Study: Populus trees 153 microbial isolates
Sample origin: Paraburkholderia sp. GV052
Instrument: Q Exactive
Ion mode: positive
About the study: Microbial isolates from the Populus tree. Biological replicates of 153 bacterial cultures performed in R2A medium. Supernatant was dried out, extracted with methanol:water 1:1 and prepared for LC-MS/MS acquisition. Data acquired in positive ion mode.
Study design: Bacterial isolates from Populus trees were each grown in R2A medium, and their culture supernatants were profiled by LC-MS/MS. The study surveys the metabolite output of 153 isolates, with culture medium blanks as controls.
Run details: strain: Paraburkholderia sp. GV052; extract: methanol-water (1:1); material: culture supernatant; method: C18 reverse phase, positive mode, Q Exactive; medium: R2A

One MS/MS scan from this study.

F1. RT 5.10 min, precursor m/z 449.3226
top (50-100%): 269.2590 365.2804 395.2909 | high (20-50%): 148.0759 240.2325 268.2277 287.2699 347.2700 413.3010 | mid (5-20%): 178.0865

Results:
F1 (449.3226): Ion formula probably C22H45N2O7+. (p = 0.61).
Assigned peaks: 148.0759 C9H10NO+ | 178.0865 C10H12NO2+ | 240.2325 C15H30NO+ | 268.2277 C16H30NO2+ | 269.2590 C16H33N2O+ | 287.2699 C16H35N2O2+ | 347.2700 C21H35N2O2+ | 365.2804 C21H37N2O3+ | 395.2909 C22H39N2O4+ | 413.3010 C22H41N2O5+
Possible structures for C22H44N2O7 [M+H]+ (probability): 0.06 CC(C)CNC(=O)CCCCCCCCCCC(=O)NCC(O)C(O)C(O)C(O)CO | 0.04 CCCCCCCCCC(C(=O)NCC(C)C)C(=O)NCC(O)C(O)C(O)C(O)CO | 0.90 something else
